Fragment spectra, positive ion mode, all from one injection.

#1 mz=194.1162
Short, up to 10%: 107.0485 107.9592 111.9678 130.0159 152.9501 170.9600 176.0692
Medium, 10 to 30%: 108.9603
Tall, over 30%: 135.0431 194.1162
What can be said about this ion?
Ion formula C11H16NO2+; adduct and structure open. (p = 0.96). RT 9.8 min.
Candidates for C11H16NO2 [M]+, with the chance of each: 0.30 (4-carboxyphenyl)methyl-trimethylazanium, C[N+](C)(C)Cc1ccc(C(=O)O)cc1; 0.70 none of these
Annotated peaks: m/z 107.0485 C7H7O+ (loss of C4H9NO); m/z 135.0431 C8H7O2+ (loss of C3H9N); m/z 194.1162 precursor

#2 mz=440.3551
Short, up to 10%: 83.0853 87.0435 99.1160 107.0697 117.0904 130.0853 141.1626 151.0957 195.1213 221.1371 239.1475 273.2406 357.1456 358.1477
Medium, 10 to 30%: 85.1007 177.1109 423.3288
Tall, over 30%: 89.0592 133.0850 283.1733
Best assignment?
Ion C22H50NO7+, likely [M+NH4]+ of C22H46O7; structure open. Class: Organooxygen compounds. (p = 0.98). RT 10.1 min.
Candidates for C22H46O7 [M+NH4]+, with the chance of each: 0.45 CCCCCCCCCCOCCOCCOCCOCCOCCOCCO; 0.06 CC(C)CCCCCCCOCCOCCOCCOCCOCCOCCO; 0.49 none of these
Annotated peaks: m/z 85.1007 C6H13+; m/z 89.0592 C4H9O2+; m/z 133.0850 C6H13O3+; m/z 177.1109 C8H17O4+; m/z 195.1213 C8H19O5+; m/z 239.1475 C10H23O6+; m/z 283.1733 C12H27O7+ (loss of C10H23N); m/z 423.3288 C22H47O7+ (loss of NH3)

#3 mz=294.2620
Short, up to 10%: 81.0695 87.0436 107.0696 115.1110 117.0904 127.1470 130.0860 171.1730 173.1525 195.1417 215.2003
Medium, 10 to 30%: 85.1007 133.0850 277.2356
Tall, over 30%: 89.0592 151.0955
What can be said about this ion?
Ion C15H36NO4+, likely [M+NH4]+ of C15H32O4; structure open. Class: Organooxygen compounds. (p = 0.99). RT 9.8 min.
Candidates for C15H32O4 [M+NH4]+, with the chance of each: 0.45 2-[2-(2-nonoxyethoxy)ethoxy]ethanol, CCCCCCCCCOCCOCCOCCO; 0.04 2-[2-[2-(7-methyloctoxy)ethoxy]ethoxy]ethanol, CC(C)CCCCCCOCCOCCOCCO; 0.51 none of these
Annotated peaks: m/z 85.1007 C6H13+; m/z 87.0436 C4H7O2+; m/z 107.0696 C4H11O3+ (loss of C11H25NO); m/z 151.0955 C6H15O4+ (loss of C9H21N); m/z 277.2356 C15H33O4+ (loss of NH3)

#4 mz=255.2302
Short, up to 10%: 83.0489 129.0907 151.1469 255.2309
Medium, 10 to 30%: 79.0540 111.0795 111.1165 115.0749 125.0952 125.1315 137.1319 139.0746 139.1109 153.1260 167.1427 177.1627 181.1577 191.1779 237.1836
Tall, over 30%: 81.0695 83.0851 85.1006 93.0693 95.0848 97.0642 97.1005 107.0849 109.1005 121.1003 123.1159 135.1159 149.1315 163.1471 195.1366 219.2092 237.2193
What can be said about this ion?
Ion formula C16H31O2+; adduct and structure open. Class: Fatty Acyls. (p = 1.00). RT 10.0 min.
Annotated peaks: m/z 79.0540 C6H7+ (loss of C10H24O2); m/z 81.0695 C6H9+ (loss of C10H22O2); m/z 83.0489 C5H7O+ (loss of C11H24O); m/z 83.0851 C6H11+ (loss of C10H20O2); m/z 85.1006 C6H13+ (loss of C10H18O2); m/z 93.0693 C7H9+ (loss of C9H22O2); m/z 95.0848 C7H11+ (loss of C9H20O2); m/z 97.0642 C6H9O+ (loss of C10H22O); m/z 97.1005 C7H13+ (loss of C9H18O2); m/z 107.0849 C8H11+ (loss of C8H20O2); m/z 109.1005 C8H13+ (loss of C8H18O2); m/z 111.0795 C7H11O+ (loss of C9H20O); m/z 111.1165 C8H15+ (loss of C8H16O2); m/z 115.0749 C6H11O2+ (loss of C10H20); m/z 121.1003 C9H13+ (loss of C7H18O2); m/z 123.1159 C9H15+ (loss of C7H16O2); m/z 125.0952 C8H13O+ (loss of C8H18O); m/z 125.1315 C9H17+ (loss of C7H14O2); m/z 129.0907 C7H13O2+ (loss of C9H18); m/z 135.1159 C10H15+ (loss of C6H16O2); m/z 137.1319 C10H17+ (loss of C6H14O2); m/z 139.1109 C9H15O+ (loss of C7H16O); m/z 151.1469 C11H19+ (loss of C5H12O2); m/z 153.1260 C10H17O+ (loss of C6H14O); m/z 167.1427 C11H19O+ (loss of C5H12O); m/z 177.1627 C13H21+ (loss of C3H10O2); m/z 181.1577 C12H21O+ (loss of C4H10O); m/z 191.1779 C14H23+ (loss of C2H8O2); m/z 219.2092 C16H27+ (loss of 2 H2O); m/z 237.2193 C16H29O+ (loss of H2O); m/z 255.2309 precursor

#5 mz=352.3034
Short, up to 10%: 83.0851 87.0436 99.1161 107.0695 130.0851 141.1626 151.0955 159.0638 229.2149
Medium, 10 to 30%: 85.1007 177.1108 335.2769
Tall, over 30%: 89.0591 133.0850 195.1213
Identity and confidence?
Ion C18H42NO5+, likely [M+NH4]+ of C18H38O5; structure open. Class: Organooxygen compounds. (p = 0.99). RT 10.2 min.
Candidates for C18H38O5 [M+NH4]+, with the chance of each: 0.37 2-[2-[2-(2-decoxyethoxy)ethoxy]ethoxy]ethanol, CCCCCCCCCCOCCOCCOCCOCCO; 0.05 2-[2-[2-[2-(8-methylnonoxy)ethoxy]ethoxy]ethoxy]ethanol, CC(C)CCCCCCCOCCOCCOCCOCCO; 0.58 none of these
Annotated peaks: m/z 85.1007 C6H13+; m/z 107.0695 C4H11O3+; m/z 151.0955 C6H15O4+; m/z 195.1213 C8H19O5+ (loss of C10H23N); m/z 335.2769 C18H39O5+ (loss of NH3)

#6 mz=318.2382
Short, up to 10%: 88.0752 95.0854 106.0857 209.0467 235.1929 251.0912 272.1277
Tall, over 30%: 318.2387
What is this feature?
Ion formula C18H33NNaO2+; adduct and structure open. This ion alone may not settle the call. (p = 0.98). RT 10.2 min.
Annotated peaks: m/z 88.0752 C4H10NO+; m/z 95.0854 C7H11+; m/z 106.0857 C4H12NO2+; m/z 318.2387 precursor

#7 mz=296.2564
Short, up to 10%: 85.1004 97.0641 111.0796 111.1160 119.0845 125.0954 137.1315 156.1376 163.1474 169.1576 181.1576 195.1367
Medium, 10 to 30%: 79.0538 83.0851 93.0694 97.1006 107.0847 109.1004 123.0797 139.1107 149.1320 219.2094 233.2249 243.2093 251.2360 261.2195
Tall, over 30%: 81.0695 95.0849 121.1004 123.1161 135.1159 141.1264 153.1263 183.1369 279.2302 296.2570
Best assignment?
Ion formula C18H34NO2+; adduct and structure open. (p = 1.00). RT 10.1 min.
Annotated peaks: m/z 79.0538 C6H7+; m/z 81.0695 C6H9+; m/z 83.0851 C6H11+; m/z 85.1004 C6H13+; m/z 93.0694 C7H9+; m/z 95.0849 C7H11+; m/z 97.0641 C6H9O+ (loss of C12H25NO); m/z 97.1006 C7H13+ (loss of C11H21NO2); m/z 107.0847 C8H11+ (loss of C10H23NO2); m/z 109.1004 C8H13+ (loss of C10H21NO2); m/z 111.0796 C7H11O+ (loss of C11H23NO); m/z 111.1160 C8H15+ (loss of C10H19NO2); m/z 119.0845 C9H11+ (loss of C9H23NO2); m/z 121.1004 C9H13+ (loss of C9H21NO2); m/z 123.0797 C8H11O+ (loss of C10H23NO); m/z 123.1161 C9H15+ (loss of C9H19NO2); m/z 125.0954 C8H13O+ (loss of C10H21NO); m/z 135.1159 C10H15+ (loss of C8H19NO2); m/z 137.1315 C10H17+ (loss of C8H17NO2); m/z 139.1107 C9H15O+ (loss of C9H19NO); m/z 141.1264 C9H17O+ (loss of C9H17NO); m/z 149.1320 C11H17+ (loss of C7H17NO2); m/z 153.1263 C10H17O+ (loss of C8H17NO); m/z 156.1376 C9H18NO+ (loss of C9H16O); m/z 163.1474 C12H19+ (loss of C6H15NO2); m/z 169.1576 C11H21O+ (loss of C7H13NO); m/z 181.1576 C12H21O+ (loss of C6H13NO); m/z 183.1369 C11H19O2+ (loss of C7H15N); m/z 195.1367 C12H19O2+ (loss of C6H15N); m/z 219.2094 C16H27+ (loss of C2H7NO2); m/z 233.2249 C17H29+ (loss of CH5NO2); m/z 243.2093 C18H27+ (loss of 2 H2O + NH3); m/z 251.2360 C17H31O+ (loss of CH3NO); m/z 261.2195 C18H29O+ (loss of H2O + NH3); m/z 279.2302 C18H31O2+ (loss of NH3); m/z 296.2570 precursor

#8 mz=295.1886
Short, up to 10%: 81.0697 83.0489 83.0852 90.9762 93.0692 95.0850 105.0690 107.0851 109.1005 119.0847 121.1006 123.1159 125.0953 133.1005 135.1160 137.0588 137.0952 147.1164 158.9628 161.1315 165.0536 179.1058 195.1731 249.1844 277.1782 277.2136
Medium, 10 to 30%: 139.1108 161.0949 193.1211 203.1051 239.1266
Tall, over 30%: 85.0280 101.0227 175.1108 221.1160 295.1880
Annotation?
Ion C17H27O4+, likely [M+H]+ of C17H26O4; structure open. (p = 0.87). RT 9.5 min.
Annotated peaks: m/z 83.0852 C6H11+; m/z 85.0280 C4H5O2+; m/z 93.0692 C7H9+; m/z 95.0850 C7H11+; m/z 101.0227 C4H5O3+ (loss of C13H22O); m/z 119.0847 C9H11+ (loss of C8H16O4); m/z 121.1006 C9H13+ (loss of C8H14O4); m/z 133.1005 C10H13+ (loss of C7H14O4); m/z 135.1160 C10H15+ (loss of C7H12O4); m/z 137.0588 C8H9O2+ (loss of C9H18O2); m/z 139.1108 C9H15O+ (loss of C8H12O3); m/z 161.0949 C11H13O+ (loss of C6H14O3); m/z 165.0536 C9H9O3+ (loss of C8H18O); m/z 175.1108 C12H15O+ (loss of C5H12O3); m/z 179.1058 C11H15O2+ (loss of C6H12O2); m/z 193.1211 C12H17O2+ (loss of C5H10O2); m/z 195.1731 C13H23O+ (loss of C4H4O3); m/z 221.1160 C13H17O3+ (loss of C4H10O); m/z 239.1266 C13H19O4+ (loss of C4H8); m/z 295.1880 precursor

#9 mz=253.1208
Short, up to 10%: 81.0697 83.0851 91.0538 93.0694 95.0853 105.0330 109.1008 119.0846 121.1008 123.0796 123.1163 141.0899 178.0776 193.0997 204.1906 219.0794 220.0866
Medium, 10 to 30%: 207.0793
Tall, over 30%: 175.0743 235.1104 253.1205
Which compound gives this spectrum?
Ion C17H17O2+, likely [M+H]+ of C17H16O2; structure open. (p = 0.99). RT 9.7 min.
Annotated peaks: m/z 105.0330 C7H5O+ (loss of C10H12O); m/z 175.0743 C11H11O2+ (loss of C6H6); m/z 207.0793 C15H11O+ (loss of C2H6O); m/z 235.1104 C17H15O+ (loss of H2O); m/z 253.1205 precursor

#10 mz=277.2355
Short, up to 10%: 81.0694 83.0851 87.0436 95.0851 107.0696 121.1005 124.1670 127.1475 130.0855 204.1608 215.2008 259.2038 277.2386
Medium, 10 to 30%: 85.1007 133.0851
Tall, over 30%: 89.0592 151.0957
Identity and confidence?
Ion formula C15H33O4+; adduct and structure open. Class: Organooxygen compounds. (p = 1.00). RT 9.8 min.
Annotated peaks: m/z 85.1007 C6H13+ (loss of C9H20O4); m/z 107.0696 C4H11O3+ (loss of C11H22O); m/z 151.0957 C6H15O4+ (loss of C9H18); m/z 277.2386 precursor

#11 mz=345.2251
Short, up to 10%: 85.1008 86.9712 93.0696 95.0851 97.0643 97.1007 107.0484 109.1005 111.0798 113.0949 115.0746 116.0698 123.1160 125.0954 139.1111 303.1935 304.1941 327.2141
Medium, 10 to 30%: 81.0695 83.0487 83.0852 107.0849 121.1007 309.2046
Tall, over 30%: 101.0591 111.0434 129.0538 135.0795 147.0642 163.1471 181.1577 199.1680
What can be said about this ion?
Ion C18H33O6+, likely [M+H]+ of C18H32O6; structure open. (p = 0.98). RT 9.5 min.
Candidates for C18H32O6 [M+H]+, with the chance of each: 0.12 O=C(O)CCCCCCCCCCCOC(=O)CCCCC(=O)O (in silico); 0.88 none of these
Annotated peaks: m/z 81.0695 C6H9+; m/z 83.0487 C5H7O+; m/z 83.0852 C6H11+; m/z 85.1008 C6H13+; m/z 95.0851 C7H11+; m/z 97.0643 C6H9O+; m/z 97.1007 C7H13+; m/z 101.0591 C5H9O2+; m/z 107.0484 C7H7O+; m/z 107.0849 C8H11+; m/z 109.1005 C8H13+; m/z 111.0434 C6H7O2+; m/z 111.0798 C7H11O+; m/z 113.0949 C7H13O+; m/z 115.0746 C6H11O2+; m/z 121.1007 C9H13+; m/z 123.1160 C9H15+; m/z 125.0954 C8H13O+; m/z 129.0538 C6H9O3+; m/z 135.0795 C9H11O+; m/z 139.1111 C9H15O+; m/z 147.0642 C6H11O4+ (loss of C12H22O2); m/z 163.1471 C12H19+ (loss of C6H14O6); m/z 181.1577 C12H21O+ (loss of C6H12O5); m/z 199.1680 C12H23O2+ (loss of C6H10O4); m/z 309.2046 C18H29O4+ (loss of 2 H2O); m/z 327.2141 C18H31O5+ (loss of H2O)

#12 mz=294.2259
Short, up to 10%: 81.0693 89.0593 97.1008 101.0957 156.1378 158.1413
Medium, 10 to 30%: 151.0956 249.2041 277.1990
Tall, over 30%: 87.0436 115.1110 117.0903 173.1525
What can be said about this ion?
Ion formula C14H32NO5+; adduct and structure open. (p = 0.99). RT 9.6 min.
Annotated peaks: m/z 81.0693 C6H9+; m/z 87.0436 C4H7O2+; m/z 89.0593 C4H9O2+; m/z 97.1008 C7H13+ (loss of C7H19NO5); m/z 101.0957 C6H13O+ (loss of C8H19NO4); m/z 115.1110 C7H15O+ (loss of C7H17NO4); m/z 117.0903 C6H13O2+ (loss of C8H19NO3); m/z 151.0956 C6H15O4+ (loss of C8H17NO); m/z 156.1378 C9H18NO+ (loss of C5H14O4); m/z 173.1525 C10H21O2+ (loss of C4H11NO3); m/z 249.2041 C13H29O4+ (loss of CH3NO); m/z 277.1990 C14H29O5+ (loss of NH3)

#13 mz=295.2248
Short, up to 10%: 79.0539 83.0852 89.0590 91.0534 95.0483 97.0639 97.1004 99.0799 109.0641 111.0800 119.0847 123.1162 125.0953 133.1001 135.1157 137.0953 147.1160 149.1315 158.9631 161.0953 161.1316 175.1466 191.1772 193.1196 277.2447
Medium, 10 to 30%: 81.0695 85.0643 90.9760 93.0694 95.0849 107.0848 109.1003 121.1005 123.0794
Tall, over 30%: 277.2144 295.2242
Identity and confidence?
Ion formula C18H31O3+; adduct and structure open. (p = 1.00). RT 9.8 min.
Annotated peaks: m/z 79.0539 C6H7+; m/z 81.0695 C6H9+; m/z 83.0852 C6H11+; m/z 85.0643 C5H9O+; m/z 91.0534 C7H7+; m/z 93.0694 C7H9+; m/z 95.0483 C6H7O+; m/z 95.0849 C7H11+; m/z 97.0639 C6H9O+ (loss of C12H22O2); m/z 97.1004 C7H13+ (loss of C11H18O3); m/z 99.0799 C6H11O+ (loss of C12H20O2); m/z 107.0848 C8H11+ (loss of C10H20O3); m/z 109.0641 C7H9O+ (loss of C11H22O2); m/z 109.1003 C8H13+ (loss of C10H18O3); m/z 111.0800 C7H11O+ (loss of C11H20O2); m/z 119.0847 C9H11+ (loss of C9H20O3); m/z 121.1005 C9H13+ (loss of C9H18O3); m/z 123.0794 C8H11O+ (loss of C10H20O2); m/z 123.1162 C9H15+ (loss of C9H16O3); m/z 125.0953 C8H13O+ (loss of C10H18O2); m/z 133.1001 C10H13+ (loss of C8H18O3); m/z 135.1157 C10H15+ (loss of C8H16O3); m/z 137.0953 C9H13O+ (loss of C9H18O2); m/z 147.1160 C11H15+ (loss of C7H16O3); m/z 149.1315 C11H17+ (loss of C7H14O3); m/z 161.0953 C11H13O+ (loss of C7H18O2); m/z 161.1316 C12H17+ (loss of C6H14O3); m/z 175.1466 C13H19+ (loss of C5H12O3); m/z 191.1772 C14H23+ (loss of C4H8O3); m/z 277.2144 C18H29O2+ (loss of H2O); m/z 295.2242 precursor

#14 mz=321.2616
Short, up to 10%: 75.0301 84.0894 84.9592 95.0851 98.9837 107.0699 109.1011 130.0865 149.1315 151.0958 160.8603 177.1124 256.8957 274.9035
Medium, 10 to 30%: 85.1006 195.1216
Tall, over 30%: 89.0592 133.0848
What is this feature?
Ion C17H37O5+, likely [M+H]+ of C17H36O5; structure open. Class: Organooxygen compounds. (p = 0.98). RT 9.8 min.
Candidates for C17H36O5 [M+H]+, with the chance of each: 0.49 2-[2-[2-(2-nonoxyethoxy)ethoxy]ethoxy]ethanol, CCCCCCCCCOCCOCCOCCOCCO; 0.04 2-[2-[2-[2-(7-methyloctoxy)ethoxy]ethoxy]ethoxy]ethanol, CC(C)CCCCCCOCCOCCOCCOCCO; 0.04 2-[2-[2-[2-(2-methyloctoxy)ethoxy]ethoxy]ethoxy]ethanol, CCCCCCC(C)COCCOCCOCCOCCO; 0.04 2-[2-[2-[2-(3-methyloctoxy)ethoxy]ethoxy]ethoxy]ethanol, CCCCCC(C)CCOCCOCCOCCOCCO; 0.03 2-[2-[2-[2-(6-methyloctoxy)ethoxy]ethoxy]ethoxy]ethanol, CCC(C)CCCCCOCCOCCOCCOCCO; 0.36 none of these
Annotated peaks: m/z 85.1006 C6H13+; m/z 107.0699 C4H11O3+; m/z 109.1011 C8H13+; m/z 151.0958 C6H15O4+ (loss of C11H22O); m/z 195.1216 C8H19O5+ (loss of C9H18)

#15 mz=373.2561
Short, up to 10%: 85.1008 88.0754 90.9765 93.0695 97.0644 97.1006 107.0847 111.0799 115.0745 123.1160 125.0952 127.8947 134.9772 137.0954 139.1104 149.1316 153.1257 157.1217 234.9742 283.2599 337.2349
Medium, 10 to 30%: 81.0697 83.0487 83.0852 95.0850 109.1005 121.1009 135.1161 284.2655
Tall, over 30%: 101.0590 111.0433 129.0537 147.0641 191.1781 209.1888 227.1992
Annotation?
Ion C20H37O6+, likely [M+H]+ of C20H36O6; structure open. (p = 0.97). RT 10.0 min.
Annotated peaks: m/z 81.0697 C6H9+; m/z 83.0487 C5H7O+; m/z 83.0852 C6H11+; m/z 85.1008 C6H13+; m/z 93.0695 C7H9+; m/z 95.0850 C7H11+; m/z 97.0644 C6H9O+; m/z 97.1006 C7H13+; m/z 101.0590 C5H9O2+; m/z 107.0847 C8H11+; m/z 109.1005 C8H13+; m/z 111.0433 C6H7O2+; m/z 111.0799 C7H11O+; m/z 121.1009 C9H13+; m/z 123.1160 C9H15+; m/z 125.0952 C8H13O+; m/z 129.0537 C6H9O3+; m/z 135.1161 C10H15+; m/z 137.0954 C9H13O+; m/z 139.1104 C9H15O+; m/z 147.0641 C6H11O4+; m/z 149.1316 C11H17+; m/z 153.1257 C10H17O+; m/z 191.1781 C14H23+ (loss of C6H14O6); m/z 209.1888 C14H25O+ (loss of C6H12O5); m/z 227.1992 C14H27O2+ (loss of C6H10O4); m/z 337.2349 C20H33O4+ (loss of 2 H2O)

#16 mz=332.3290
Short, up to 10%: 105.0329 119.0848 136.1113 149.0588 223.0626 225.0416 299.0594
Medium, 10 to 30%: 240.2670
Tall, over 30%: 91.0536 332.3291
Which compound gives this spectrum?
Ion formula C23H42N+; adduct and structure open. Class: Benzene and substituted derivatives. (p = 1.00). RT 9.8 min.
Annotated peaks: m/z 91.0536 C7H7+; m/z 240.2670 C16H34N+ (loss of C7H8); m/z 332.3291 precursor

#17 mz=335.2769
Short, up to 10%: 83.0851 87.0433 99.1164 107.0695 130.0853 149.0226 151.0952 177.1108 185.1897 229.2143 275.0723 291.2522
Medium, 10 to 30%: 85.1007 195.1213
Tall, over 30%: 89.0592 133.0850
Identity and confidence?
Level 3: related to the [M+H]+ ion of Tetraethyleneglycol monobutyl ether, CCCCOCCOCCOCCOCCO, with +C6H12 (+84.0939 Da). (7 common, 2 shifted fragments) Ion C18H39O5+, neutral C18H38O5. Treat the relationship as a lead only. RT 10.2 min.
Annotated peaks: m/z 83.0851 C6H11+; m/z 87.0433 C4H7O2+; m/z 107.0695 C4H11O3+; m/z 151.0952 C6H15O4+ (loss of C12H24O); m/z 185.1897 C12H25O+ (loss of C6H14O4); m/z 195.1213 C8H19O5+ (loss of C10H20); m/z 229.2143 C14H29O2+ (loss of C4H10O3)

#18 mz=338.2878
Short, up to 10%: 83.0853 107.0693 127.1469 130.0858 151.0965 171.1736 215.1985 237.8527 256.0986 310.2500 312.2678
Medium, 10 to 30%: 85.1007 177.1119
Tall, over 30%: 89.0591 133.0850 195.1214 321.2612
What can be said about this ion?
Ion C17H40NO5+, likely [M+NH4]+ of C17H36O5; structure open. Class: Organooxygen compounds. (p = 1.00). RT 9.8 min.
Candidates for C17H36O5 [M+NH4]+, with the chance of each: 0.34 2-[2-[2-(2-nonoxyethoxy)ethoxy]ethoxy]ethanol, CCCCCCCCCOCCOCCOCCOCCO; 0.06 2-[2-[2-[2-(7-methyloctoxy)ethoxy]ethoxy]ethoxy]ethanol, CC(C)CCCCCCOCCOCCOCCOCCO; 0.60 none of these
Annotated peaks: m/z 85.1007 C6H13+; m/z 107.0693 C4H11O3+; m/z 151.0965 C6H15O4+ (loss of C11H25NO); m/z 171.1736 C11H23O+ (loss of C6H17NO4); m/z 195.1214 C8H19O5+ (loss of C9H21N); m/z 321.2612 C17H37O5+ (loss of NH3)

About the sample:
Mass spectrometer: Q Exactive
Study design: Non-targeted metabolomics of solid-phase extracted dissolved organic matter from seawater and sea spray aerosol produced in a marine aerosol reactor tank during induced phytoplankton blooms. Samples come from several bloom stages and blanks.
Run type: blank
Title: IIN - MART2018 Sea Spray Aerosol
